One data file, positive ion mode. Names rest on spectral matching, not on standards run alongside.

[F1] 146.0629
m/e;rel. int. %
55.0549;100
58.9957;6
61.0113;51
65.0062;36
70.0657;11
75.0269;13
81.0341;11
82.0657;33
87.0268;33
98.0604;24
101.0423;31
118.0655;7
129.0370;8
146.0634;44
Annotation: Composition C6H12NOS+; not identified further. Elutes at 25.0 min.
Peak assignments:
- 55.0549 = C4H7+
- 58.9957 = C2H3S+
- 61.0113 = C2H5S+
- 65.0062 = CH5OS+
- 70.0657 = C4H8N+
- 75.0269 = C3H7S+
- 81.0341 = C5H5O+
- 82.0657 = C5H8N+
- 87.0268 = C4H7S+
- 98.0604 = C5H8NO+
- 101.0423 = C5H9S+
- 129.0370 = C6H9OS+
- 146.0634 = C6H12NOS+ precursor

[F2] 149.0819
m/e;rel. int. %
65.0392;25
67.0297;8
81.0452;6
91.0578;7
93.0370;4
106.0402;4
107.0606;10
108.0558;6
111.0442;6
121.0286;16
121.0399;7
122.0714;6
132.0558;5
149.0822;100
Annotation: Ion C7H9N4+, likely [M+H]+ of C7H8N4; structure open. Elutes at 24.8 min.
Peak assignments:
- 65.0392 = C5H5+
- 67.0297 = C3H3N2+
- 81.0452 = C4H5N2+
- 106.0402 = C5H4N3+
- 107.0606 = C6H7N2+
- 108.0558 = C5H6N3+
- 122.0714 = C6H8N3+
- 132.0558 = C7H6N3+
- 149.0822 = C7H9N4+ precursor
Chance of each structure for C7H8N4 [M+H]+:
- 2-amino-4,6-dimethylpyrimidine-5-carbonitrile, Cc1nc(N)nc(C)c1C#N 0.19
- (4,6-Dimethylpyrimidin-2-yl)cyanamide, Cc1cc(C)nc(NC#N)n1 0.04
- 2-(2-amino-6-methylpyrimidin-4-yl)acetonitrile, Cc1cc(CC#N)nc(N)n1 0.03
- something else 0.74

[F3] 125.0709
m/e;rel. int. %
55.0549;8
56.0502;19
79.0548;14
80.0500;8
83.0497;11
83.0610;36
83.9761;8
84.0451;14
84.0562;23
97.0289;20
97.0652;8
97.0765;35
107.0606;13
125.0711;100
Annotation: Composition C6H9N2O+; not identified further. Elutes at 24.9 min.
Peak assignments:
- 55.0549 = C4H7+
- 56.0502 = C3H6N+
- 80.0500 = C5H6N+
- 83.0497 = C5H7O+
- 83.0610 = C4H7N2+
- 84.0451 = C4H6NO+
- 97.0765 = C5H9N2+
- 107.0606 = C6H7N2+
- 125.0711 = C6H9N2O+ precursor

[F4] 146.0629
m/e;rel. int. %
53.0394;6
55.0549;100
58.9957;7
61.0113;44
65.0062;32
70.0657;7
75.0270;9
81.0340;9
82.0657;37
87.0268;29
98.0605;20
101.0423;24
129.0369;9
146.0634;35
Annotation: Composition C6H12NOS+; not identified further. Elutes at 24.8 min.
Peak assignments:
- 53.0394 = C4H5+
- 55.0549 = C4H7+
- 58.9957 = C2H3S+
- 61.0113 = C2H5S+
- 65.0062 = CH5OS+
- 70.0657 = C4H8N+
- 75.0270 = C3H7S+
- 81.0340 = C5H5O+
- 82.0657 = C5H8N+
- 87.0268 = C4H7S+
- 98.0605 = C5H8NO+
- 101.0423 = C5H9S+
- 129.0369 = C6H9OS+
- 146.0634 = C6H12NOS+ precursor

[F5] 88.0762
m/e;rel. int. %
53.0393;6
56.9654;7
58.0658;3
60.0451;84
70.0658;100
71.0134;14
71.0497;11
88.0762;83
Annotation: Ion C4H10NO+, likely [M+H]+ of C4H9NO; structure open. Elutes at 24.9 min.
Peak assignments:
- 53.0393 = C4H5+
- 60.0451 = C2H6NO+
- 70.0658 = C4H8N+
- 71.0497 = C4H7O+
- 88.0762 = C4H10NO+ precursor
Chance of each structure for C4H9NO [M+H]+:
- N-ethylacetamide, CCNC(C)=O 0.26
- 3-methylazetidin-2-ol, CC1CNC1O 0.06
- 1-methylazetidin-2-ol, CN1CCC1O 0.06
- 2-methylazetidin-2-ol, CC1(O)CCN1 0.04
- something else 0.58

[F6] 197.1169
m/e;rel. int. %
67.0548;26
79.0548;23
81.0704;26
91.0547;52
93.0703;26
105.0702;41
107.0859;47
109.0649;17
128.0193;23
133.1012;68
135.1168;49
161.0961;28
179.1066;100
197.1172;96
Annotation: [M+H]+ of C11H16O3. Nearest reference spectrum Loliolide, CC1(C)CC(O)CC2(C)OC(=O)C=C12; the fit is partial, so an isomer is as likely. Elutes at 24.9 min.
Peak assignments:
- 79.0548 = C6H7+
- 81.0704 = C6H9+
- 91.0547 = C7H7+
- 93.0703 = C7H9+
- 105.0702 = C8H9+
- 107.0859 = C8H11+
- 109.0649 = C7H9O+
- 133.1012 = C10H13+
- 135.1168 = C10H15+
- 161.0961 = C11H13O+
- 179.1066 = C11H15O2+
- 197.1172 = C11H17O3+ precursor

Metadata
Sample origin: Arabidopsis thaliana
Acquired on: Q Exactive
Setting: ambient light
Material: leaves
Method: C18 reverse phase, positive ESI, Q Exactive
Genotype: sulfotransferase 2a mutant
Treatment: wounding
Time: 1 h after wounding
Extract: methanol-water (1:1)
Study: Athaliana WT mutant 0-6h positive mode
